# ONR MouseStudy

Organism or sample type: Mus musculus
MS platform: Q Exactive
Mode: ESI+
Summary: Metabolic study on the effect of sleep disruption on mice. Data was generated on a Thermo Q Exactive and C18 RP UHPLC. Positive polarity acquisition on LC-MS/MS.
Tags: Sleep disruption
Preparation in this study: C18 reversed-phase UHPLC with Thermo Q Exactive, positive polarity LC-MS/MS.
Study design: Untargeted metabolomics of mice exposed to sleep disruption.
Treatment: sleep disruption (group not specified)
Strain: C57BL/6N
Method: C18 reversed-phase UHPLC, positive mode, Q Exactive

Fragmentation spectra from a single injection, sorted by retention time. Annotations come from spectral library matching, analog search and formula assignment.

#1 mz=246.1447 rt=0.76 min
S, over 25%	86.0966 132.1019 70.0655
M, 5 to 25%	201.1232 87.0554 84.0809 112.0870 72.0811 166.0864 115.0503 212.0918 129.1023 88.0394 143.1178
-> Peaks explained: 132.1019 C6H14NO2+, 86.0966 C5H12N+, 70.0655 C4H8N+. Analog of aspartylleucine (CC(C)CC(NC(=O)C(N)CC(=O)O)C(=O)O); mass difference -0.9840, +HN -O. That gives C10H19N3O4 ([M+H]+). Reads as O replaced by NH (such as acid to amide). The formula is firmer than the structure.

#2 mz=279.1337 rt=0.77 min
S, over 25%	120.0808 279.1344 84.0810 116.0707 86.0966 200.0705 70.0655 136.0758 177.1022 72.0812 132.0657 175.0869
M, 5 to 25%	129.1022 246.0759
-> Main product ions: 120.0808 C8H10N+, 116.0707 C5H10NO2+, 86.0966 C5H12N+, 84.0810 C5H10N+. Ion formula probably C14H19N2O4+.

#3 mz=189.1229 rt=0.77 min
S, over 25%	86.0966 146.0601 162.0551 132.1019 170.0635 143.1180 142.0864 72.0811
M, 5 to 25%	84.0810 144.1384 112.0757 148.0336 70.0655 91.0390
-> C8H17N2O3+; most likely C8H16N2O3 as [M+H]+. No structure assigned. Class: Carboxylic acids and derivatives.
Structure candidates for C8H16N2O3 [M+H]+, most likely first: Gly-Ile, CCC(C)C(NC(=O)CN)C(=O)O: 0.23 | Gly-Leu, CC(C)CC(NC(=O)CN)C(=O)O: 0.05 | 3-methyl-2-(methylcarbamoylamino)pentanoic acid, CCC(C)C(NC(=O)NC)C(=O)O: 0.04 | none of these: 0.68

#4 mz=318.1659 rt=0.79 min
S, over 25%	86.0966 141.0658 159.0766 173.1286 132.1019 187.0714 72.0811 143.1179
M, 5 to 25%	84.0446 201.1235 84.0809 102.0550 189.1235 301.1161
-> Peaks explained: 187.0714 C7H11N2O4+, 173.1286 C8H17N2O2+, 159.0766 C6H11N2O3+, 141.0658 C6H9N2O2+, 132.1019 C6H14NO2+, 86.0966 C5H12N+. C13H24N3O6+; most likely C13H23N3O6 as [M+H]+. No structure assigned.

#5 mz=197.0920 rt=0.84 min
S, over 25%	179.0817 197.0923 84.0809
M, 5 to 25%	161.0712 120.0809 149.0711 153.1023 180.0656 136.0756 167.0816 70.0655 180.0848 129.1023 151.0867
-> Fragment formulas: 179.0817 C9H11N2O2+, 161.0712 C9H9N2O+, 84.0809 C5H10N+. Composition C9H13N2O3+; not identified further.

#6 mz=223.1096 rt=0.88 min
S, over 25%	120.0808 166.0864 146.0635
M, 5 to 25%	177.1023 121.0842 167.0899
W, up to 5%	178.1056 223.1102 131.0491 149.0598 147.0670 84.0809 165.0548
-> No confident match or formula.

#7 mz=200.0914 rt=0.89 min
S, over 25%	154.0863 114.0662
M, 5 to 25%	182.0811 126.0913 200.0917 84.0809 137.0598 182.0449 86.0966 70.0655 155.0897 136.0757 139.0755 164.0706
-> Main product ions: 182.0811 C9H12NO3+, 154.0863 C8H12NO2+, 137.0598 C8H9O2+, 126.0913 C7H12NO+, 86.0966 C5H12N+, 84.0809 C5H10N+. Composition C9H14NO4+; not identified further.
Structure candidates for C9H13NO4 [M+H]+, most likely first: 1-(2-oxopropanoyl)piperidine-2-carboxylic acid, CC(=O)C(=O)N1CCCCC1C(=O)O: 0.14 | none of these: 0.86

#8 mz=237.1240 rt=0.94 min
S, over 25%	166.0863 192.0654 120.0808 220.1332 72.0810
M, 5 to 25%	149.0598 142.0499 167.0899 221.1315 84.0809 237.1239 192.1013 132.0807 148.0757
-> Fragments: 192.0654 C10H10NO3+, 166.0863 C9H12NO2+. Composition C12H17N2O3+; not identified further. Class: Carboxylic acids and derivatives.
Structure candidates for C12H16N2O3 [M+H]+, most likely first: Ala-phe, CC(N)C(=O)NC(Cc1ccccc1)C(=O)O: 0.29 | 2-(ethylcarbamoylamino)-3-phenylpropanoic acid, CCNC(=O)NC(Cc1ccccc1)C(=O)O: 0.08 | beta-Ala-Phe, NCCC(=O)NC(Cc1ccccc1)C(=O)O: 0.03 | none of these: 0.60

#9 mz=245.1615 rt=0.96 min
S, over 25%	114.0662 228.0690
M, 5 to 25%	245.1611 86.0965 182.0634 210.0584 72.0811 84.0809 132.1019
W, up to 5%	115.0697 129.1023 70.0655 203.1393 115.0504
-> C10H21N4O3+; most likely C10H20N4O3 as [M+H]+. No structure assigned. Class: Carboxylic acids and derivatives.
Structure candidates for C10H20N4O3 [M+H]+, most likely first: CCC(C)C(NC(=O)CN(C)C(=N)N)C(=O)O: 0.16 | CC(C)CC(NC(=O)CN(C)C(=N)N)C(=O)O: 0.11 | none of these: 0.73

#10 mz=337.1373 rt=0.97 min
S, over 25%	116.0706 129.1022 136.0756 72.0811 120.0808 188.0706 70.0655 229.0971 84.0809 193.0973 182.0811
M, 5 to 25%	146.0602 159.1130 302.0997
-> Peaks explained: 129.1022 C6H13N2O+, 116.0706 C5H10NO2+. C16H21N2O6+; most likely C16H20N2O6 as [M+H]+. No structure assigned. Class: Carboxylic acids and derivatives.

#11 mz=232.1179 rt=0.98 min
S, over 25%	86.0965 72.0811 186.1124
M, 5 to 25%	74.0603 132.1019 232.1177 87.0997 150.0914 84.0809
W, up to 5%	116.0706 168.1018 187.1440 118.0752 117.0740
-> Assigned ions: 186.1124 C9H16NO3+, 86.0965 C5H12N+, 72.0811 C4H10N+. C10H18NO5+; most likely C10H17NO5 as [M+H]+. No structure assigned. Class: Carboxylic acids and derivatives.

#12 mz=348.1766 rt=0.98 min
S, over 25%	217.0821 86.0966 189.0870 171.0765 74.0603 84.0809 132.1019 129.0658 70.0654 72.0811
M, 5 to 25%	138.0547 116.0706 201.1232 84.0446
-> Peaks explained: 217.0821 C8H13N2O5+, 189.0870 C7H13N2O4+, 86.0966 C5H12N+. C14H26N3O7+; most likely C14H25N3O7 as [M+H]+. No structure assigned.

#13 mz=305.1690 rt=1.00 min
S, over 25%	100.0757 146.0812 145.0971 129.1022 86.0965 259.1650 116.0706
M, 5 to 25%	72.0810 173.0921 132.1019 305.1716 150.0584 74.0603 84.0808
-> Peaks explained: 259.1650 C12H23N2O4+, 146.0812 C6H12NO3+, 145.0971 C6H13N2O2+, 129.1022 C6H13N2O+, 100.0757 C5H10NO+, 86.0965 C5H12N+. C13H25N2O6+; most likely C13H24N2O6 as [M+H]+. No structure assigned. Class: Carboxylic acids and derivatives.
Structure candidates for C13H24N2O6 [M+H]+, most likely first: CCC(C)C(NC(=O)C(NC(C)C(=O)O)C(C)O)C(=O)O (in silico): 0.05 | CCC(C)C(NC(=O)C(C)NC(C(=O)O)C(C)O)C(=O)O (in silico): 0.05 | none of these: 0.90

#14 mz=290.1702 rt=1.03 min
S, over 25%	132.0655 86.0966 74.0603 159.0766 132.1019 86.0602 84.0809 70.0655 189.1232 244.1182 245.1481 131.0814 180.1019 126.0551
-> Peaks explained: 159.0766 C6H11N2O3+, 132.0655 C5H10NO3+, 86.0966 C5H12N+, 74.0603 C3H8NO+. C12H24N3O5+; most likely C12H23N3O5 as [M+H]+. No structure assigned.

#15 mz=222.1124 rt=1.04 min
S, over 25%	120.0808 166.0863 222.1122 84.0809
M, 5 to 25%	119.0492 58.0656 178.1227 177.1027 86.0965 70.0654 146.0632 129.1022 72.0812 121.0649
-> Characteristic ions: 120.0808 phenylalanine immonium. Level 3: C12H15NO3 | [M+H]+ | CCC(=O)NC(Cc1ccccc1)C(=O)O or isomer

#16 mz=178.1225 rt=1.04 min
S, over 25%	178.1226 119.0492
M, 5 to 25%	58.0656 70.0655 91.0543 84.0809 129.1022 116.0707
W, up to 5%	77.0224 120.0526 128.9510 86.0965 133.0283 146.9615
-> Assigned ions: 119.0492 C8H7O+, 70.0655 C4H8N+, 58.0656 C3H8N+. Composition C11H16NO+; not identified further. May be an in-source fragment.

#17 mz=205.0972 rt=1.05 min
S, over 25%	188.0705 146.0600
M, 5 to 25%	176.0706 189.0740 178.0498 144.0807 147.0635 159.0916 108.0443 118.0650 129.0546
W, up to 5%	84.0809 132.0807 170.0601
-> Losses: H3N (ammonia) to 188.0705, CH2O2 (formic acid (or H2O + CO)) to 159.0916. Characteristic ions: 159.0916 tryptophan immonium. Formula C11H12N2O2, ion [M+H]+. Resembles Tryptophan (c1ccc2c(CC(N)C(=O)O)c[nH]c2c1) but not peak for peak; possibly an isomer. The isomer O=C(O)CNCc1c[nH]c2ccccc12 fits about as well. Belongs to Indoles and derivatives.

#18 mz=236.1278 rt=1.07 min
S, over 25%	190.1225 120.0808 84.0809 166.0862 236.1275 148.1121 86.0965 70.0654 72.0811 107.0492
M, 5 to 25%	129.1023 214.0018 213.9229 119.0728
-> Fragments: 190.1225 C12H16NO+, 166.0862 C9H12NO2+, 120.0808 C8H10N+, 84.0809 C5H10N+. C13H18NO3+; most likely C13H17NO3 as [M+H]+. No structure assigned. Class: Carboxylic acids and derivatives.
Structure candidates for C13H17NO3 [M+H]+, most likely first: 2-(2-methylpropanoylamino)-3-phenylpropanoic acid, CC(C)C(=O)NC(Cc1ccccc1)C(=O)O: 0.08 | CC(=O)C(C)NC(Cc1ccccc1)C(=O)O (in silico): 0.06 | Phe-C4:0, CCCC(=O)NC(Cc1ccccc1)C(=O)O: 0.05 | none of these: 0.81

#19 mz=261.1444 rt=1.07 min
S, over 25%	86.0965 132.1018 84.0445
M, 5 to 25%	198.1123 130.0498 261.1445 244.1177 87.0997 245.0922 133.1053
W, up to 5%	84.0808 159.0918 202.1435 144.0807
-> Main product ions: 198.1123 C10H16NO3+, 132.1018 C6H14NO2+, 86.0965 C5H12N+, 84.0445 C4H6NO+. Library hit: gamma-Glutamylleucine; C11H20N2O5; [M+H]+; CC(C)CC(NC(=O)CCC(N)C(=O)O)C(=O)O. No standard was run, so an isomer is possible. Belongs to Carboxylic acids and derivatives.

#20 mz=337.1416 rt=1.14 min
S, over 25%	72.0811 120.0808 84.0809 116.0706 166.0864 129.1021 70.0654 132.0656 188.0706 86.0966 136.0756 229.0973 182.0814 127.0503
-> Assigned ions: 120.0808 C8H10N+, 84.0809 C5H10N+, 72.0811 C4H10N+. C16H21N2O6+; most likely C16H20N2O6 as [M+H]+. No structure assigned. Class: Carboxylic acids and derivatives.
